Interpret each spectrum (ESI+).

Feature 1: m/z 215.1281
55.055, 94 (C4H7+); 58.053, 52; 67.055, 85 (C5H7+); 69.070, 88 (C5H9+); 79.055, 57 (C6H7+); 80.949, 758;
81.071, 98 (C6H9+); 90.977, 143; 92.053, 72; 95.086, 191 (C7H11+); 97.065, 760 (C6H9O+); 97.102, 66 (C7H13+);
99.045, 109 (C5H7O2+); 104.138, 58; 109.102, 196 (C8H13+); 115.076, 71 (C6H11O2+); 121.102, 224 (C9H13+ (loss of C2H6O4)); 122.105, 101;
123.081, 1000 (C8H11O+ (loss of C3H8O3)); 124.084, 100; 126.956, 110; 133.926, 139; 137.096, 99 (C9H13O+ (loss of C2H6O3)); 138.100, 79;
150.136, 88; 151.938, 261; 153.127, 81 (C10H17O+ (loss of CH2O3)); 155.070, 89 (C8H11O3+ (loss of C3H8O)); 163.148, 87; 174.977, 368;
192.978, 80; 192.987, 77; 197.199, 64; 215.128, 90 (precursor)
ID: Likely formula C11H18O4 ([M+H]+, ion C11H19O4+). Estimated probability 0.93. tR 216 s.

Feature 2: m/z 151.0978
68.050, 91 (C4H6N+ (loss of C3H5N3)); 69.045, 145 (C3H5N2+ (loss of C4H6N2)); 70.015, 48; 70.066, 110 (C4H8N+ (loss of C3H3N3)); 79.000, 91; 81.045, 100 (C4H5N2+ (loss of C3H6N2));
83.061, 198 (C4H7N2+ (loss of C3H4N2)); 88.005, 563; 89.003, 94; 89.060, 120; 91.055, 46; 93.045, 65 (C5H5N2+ (loss of C2H6N2));
95.061, 64 (C5H7N2+ (loss of C2H4N2)); 97.010, 375; 97.077, 129 (C5H9N2+ (loss of C2H2N2)); 98.008, 47; 100.014, 231; 109.076, 325 (C6H9N2+ (loss of CH2N2));
110.072, 709 (C5H8N3+ (loss of C2H3N)); 111.021, 194; 111.056, 49; 111.079, 944; 111.092, 203 (C6H11N2+ (loss of CN2)); 112.087, 259 (C5H10N3+ (loss of C2HN));
115.964, 263; 122.072, 303 (C6H8N3+ (loss of CH3N)); 122.097, 64; 124.087, 469 (C6H10N3+ (loss of HCN)); 124.854, 48; 133.975, 135;
134.071, 303 (C7H8N3+ (loss of NH3)); 138.980, 78; 151.098, 1000 (precursor)
ID: Ion formula C7H11N4+; adduct and structure open. Estimated probability 0.96. tR 434 s.

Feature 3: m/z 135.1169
51.032, 103; 53.940, 294; 55.935, 378; 55.954, 91; 63.071, 124; 67.055, 526 (C5H7+ (loss of C5H8));
73.065, 289; 79.055, 257 (C6H7+ (loss of C4H8)); 81.071, 290 (C6H9+ (loss of C4H6)); 85.052, 357; 90.948, 171; 91.055, 816 (C7H7+ (loss of C3H8));
93.070, 729 (C7H9+ (loss of C3H6)); 95.086, 212 (C7H11+ (loss of C3H4)); 107.086, 562 (C8H11+ (loss of C2H4)); 108.047, 122; 109.065, 194; 111.969, 226;
113.047, 397; 119.086, 139 (C9H11+ (loss of CH4)); 126.956, 700; 135.117, 1000 (precursor)
ID: Ion formula C10H15+; adduct and structure open. Possibly formed in the source. Estimated probability 0.93. tR 194 s.

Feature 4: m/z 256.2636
57.071, 42 (C4H9+); 69.071, 12 (C5H9+); 71.050, 5 (C4H7O+); 71.086, 15 (C5H11+); 74.061, 18 (C3H8NO+); 80.949, 16;
81.070, 7 (C6H9+); 85.102, 6 (C6H13+); 86.061, 6 (C4H8NO+); 88.076, 109 (C4H10NO+); 100.076, 8 (C5H10NO+); 102.092, 64 (C5H12NO+);
111.081, 5 (C7H11O+); 116.107, 15 (C6H14NO+); 120.988, 6; 130.123, 9 (C7H16NO+); 186.185, 6 (C11H24NO+ (loss of C5H10)); 256.264, 1000 (precursor)
ID: Ion formula C16H34NO+; adduct and structure open. Likely class: Fatty Acyls. Estimated probability 1.00. tR 390 s.

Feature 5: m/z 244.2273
57.071, 54 (C4H9+); 69.071, 248 (C5H9+); 81.071, 125 (C6H9+); 83.086, 201 (C6H11+); 85.065, 132 (C5H9O+); 91.888, 44;
93.071, 79 (C7H9+); 95.086, 603 (C7H11+); 96.090, 65; 97.102, 67 (C7H13+); 99.081, 93 (C6H11O+); 107.086, 226 (C8H11+);
107.967, 62; 109.102, 411 (C8H13+); 111.117, 70 (C8H15+); 113.096, 50 (C7H13O+); 121.102, 378 (C9H13+); 122.105, 44;
123.117, 255 (C9H15+); 125.096, 47 (C8H13O+); 127.112, 150 (C8H15O+); 128.951, 66; 135.117, 340; 139.112, 43;
149.133, 434 (C11H17+ (loss of C3H13NO2)); 150.136, 83; 151.148, 679 (C11H19+ (loss of C3H11NO2)); 152.152, 65; 153.127, 55; 176.972, 226;
191.180, 1000 (C14H23+ (loss of 2 H2O + NH3)); 192.183, 181; 204.967, 47; 209.190, 111 (C14H25O+ (loss of H2O + NH3)); 227.201, 755 (C14H27O2+ (loss of NH3)); 228.204, 130
ID: Ion formula C14H30NO2+; adduct and structure open. Estimated probability 1.00. tR 291 s.

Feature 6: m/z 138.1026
54.035, 61 (C3H4N+ (loss of C4H8N2)); 55.030, 36; 55.042, 77; 56.050, 606 (C3H6N+ (loss of C4H6N2)); 57.046, 52 (C2H5N2+ (loss of C5H7N)); 58.030, 50;
58.066, 91 (C3H8N+ (loss of C4H4N2)); 68.050, 49 (C4H6N+ (loss of C3H6N2)); 69.045, 130 (C3H5N2+ (loss of C4H7N)); 70.029, 77; 70.066, 48 (C4H8N+ (loss of C3H4N2)); 71.061, 72 (C3H7N2+ (loss of C4H5N));
80.050, 66 (C5H6N+ (loss of C2H6N2)); 81.045, 212 (C4H5N2+ (loss of C3H7N)); 82.066, 55 (C5H8N+ (loss of C2H4N2)); 83.061, 69 (C4H7N2+ (loss of C3H5N)); 94.066, 31; 95.061, 169 (C5H7N2+ (loss of C2H5N));
96.056, 208 (C4H6N3+ (loss of C3H6)); 96.081, 43 (C6H10N+ (loss of CH2N2)); 97.040, 91; 97.064, 62; 97.076, 389 (C5H9N2+ (loss of C2H3N)); 98.048, 43;
98.072, 1000 (C4H8N3+ (loss of C3H4)); 99.056, 115; 108.069, 33; 110.072, 52 (C5H8N3+ (loss of C2H4)); 111.056, 706; 111.092, 48 (C6H11N2+ (loss of HCN));
112.059, 46; 112.087, 54 (C5H10N3+ (loss of C2H2)); 121.076, 121 (C7H9N2+ (loss of NH3)); 122.072, 573 (C6H8N3+ (loss of CH4)); 123.092, 36; 138.103, 909 (precursor)
ID: Ion formula C7H12N3+; adduct and structure open. Estimated probability 0.96. tR 460 s.

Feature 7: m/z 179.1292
68.050, 41 (C4H6N+); 83.061, 33; 95.061, 214 (C5H7N2+ (loss of C4H8N2)); 96.056, 56 (C4H6N3+ (loss of C5H9N)); 97.077, 83 (C5H9N2+ (loss of C4H6N2)); 110.072, 59 (C5H8N3+ (loss of C4H7N));
112.087, 52 (C5H10N3+ (loss of C4H5N)); 116.972, 49; 120.056, 46 (C6H6N3+ (loss of C3H9N)); 122.071, 48 (C6H8N3+ (loss of C3H7N)); 123.080, 30; 124.087, 38;
136.087, 53 (C7H10N3+ (loss of C2H5N)); 137.082, 1000 (C6H9N4+ (loss of C3H6)); 138.066, 35; 138.086, 113; 138.103, 72 (C7H12N3+ (loss of C2H3N)); 139.098, 65 (C6H11N4+ (loss of C3H4));
161.082, 57; 179.129, 90 (precursor)
ID: Ion formula C9H15N4+; adduct and structure open. Estimated probability 1.00. tR 448 s.

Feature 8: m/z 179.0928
68.050, 44 (C4H6N+); 69.045, 33; 70.066, 32; 81.045, 38; 95.061, 207 (C5H7N2+ (loss of C3H4N2O)); 96.056, 61 (C4H6N3+ (loss of C4H5NO));
97.077, 69 (C5H9N2+ (loss of C3H2N2O)); 110.072, 83 (C5H8N3+ (loss of C3H3NO)); 111.092, 32; 112.087, 53 (C5H10N3+ (loss of C3HNO)); 120.056, 33; 122.072, 61 (C6H8N3+ (loss of C2H3NO));
124.087, 31; 136.087, 87 (C7H10N3+ (loss of HNCO)); 137.082, 1000 (C6H9N4+ (loss of C2H2O)); 138.066, 46 (C6H8N3O+ (loss of C2H3N)); 138.086, 72; 138.103, 80;
139.098, 59; 161.082, 72 (C8H9N4+ (loss of H2O)); 162.103, 40; 179.093, 227 (precursor)
ID: Ion formula C8H11N4O+; adduct and structure open. Estimated probability 0.96. tR 458 s.

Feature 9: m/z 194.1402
56.050, 288 (C3H6N+); 59.061, 207 (C2H7N2+); 68.050, 161 (C4H6N+); 70.066, 339 (C4H8N+); 71.061, 167 (C3H7N2+); 83.061, 434 (C4H7N2+);
85.077, 390 (C4H9N2+); 89.060, 235; 95.061, 294 (C5H7N2+ (loss of C4H9N3)); 97.077, 421 (C5H9N2+ (loss of C4H7N3)); 98.072, 181 (C4H8N3+ (loss of C5H8N2)); 108.056, 220 (C5H6N3+ (loss of C4H10N2));
109.076, 415 (C6H9N2+ (loss of C3H7N3)); 110.072, 542 (C5H8N3+ (loss of C4H8N2)); 111.092, 800 (C6H11N2+ (loss of C3H5N3)); 112.087, 1000 (C5H10N3+ (loss of C4H6N2)); 113.083, 170 (C4H9N4+ (loss of C5H7N)); 114.103, 192 (C5H12N3+ (loss of C4H4N2));
122.072, 159 (C6H8N3+ (loss of C3H8N2)); 123.067, 157 (C5H7N4+ (loss of C4H9N)); 124.087, 249 (C6H10N3+ (loss of C3H6N2)); 125.082, 182 (C5H9N4+ (loss of C4H7N)); 136.087, 983 (C7H10N3+ (loss of C2H6N2)); 137.082, 312 (C6H9N4+ (loss of C3H7N));
137.107, 212 (C8H13N2+ (loss of CH3N3)); 138.103, 203 (C7H12N3+ (loss of C2H4N2)); 149.082, 555 (C7H9N4+ (loss of C2H7N)); 150.103, 417 (C8H12N3+ (loss of CH4N2)); 151.098, 440 (C7H11N4+ (loss of C2H5N)); 152.093, 172 (C6H10N5+ (loss of C3H6));
152.118, 340 (C8H14N3+ (loss of CH2N2)); 153.114, 570 (C7H13N4+ (loss of C2H3N)); 177.113, 528; 178.134, 267; 179.129, 158; 194.140, 658 (precursor)
ID: Ion formula C9H16N5+; adduct and structure open. Estimated probability 0.99. tR 462 s.

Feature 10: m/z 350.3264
57.071, 60 (C4H9+); 71.086, 35; 80.949, 90; 81.070, 31; 89.060, 869; 90.977, 107;
95.086, 41 (C7H11+); 107.071, 32; 109.102, 42 (C8H13+); 133.086, 115; 151.097, 1000 (C6H15O4+); 152.100, 72;
155.143, 34; 185.154, 32
ID: Likely formula C19H40O4 ([M+NH4]+, ion C19H44NO4+). Likely class: Organooxygen compounds. Estimated probability 0.94. tR 379 s.
Possible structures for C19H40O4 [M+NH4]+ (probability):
2-[2-(2-tridecoxyethoxy)ethoxy]ethanol, CCCCCCCCCCCCCOCCOCCOCCO: 0.50
2-[2-(2-tridecan-2-yloxyethoxy)ethoxy]ethanol, CCCCCCCCCCCC(C)OCCOCCOCCO: 0.09
other: 0.41

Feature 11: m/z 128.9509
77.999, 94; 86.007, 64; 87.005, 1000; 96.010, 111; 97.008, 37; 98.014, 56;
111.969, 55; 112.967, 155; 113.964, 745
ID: Unassigned. tR 266 s.

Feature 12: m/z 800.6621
81.071, 54 (C6H9+); 91.886, 32; 95.086, 32; 121.102, 34; 236.237, 39; 252.269, 172 (C17H34N+);
264.269, 1000 (C18H34N+); 265.272, 195; 282.279, 70; 602.587, 32
ID: [M+H]+ of HexCer 40:1;O3, C46H89NO9. Estimated probability 0.95. tR 463 s.

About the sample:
MS platform: Q Exactive
Study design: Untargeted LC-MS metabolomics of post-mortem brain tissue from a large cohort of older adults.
Run type: blank
Dataset: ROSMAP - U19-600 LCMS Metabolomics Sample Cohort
Tags: brain
MassIVE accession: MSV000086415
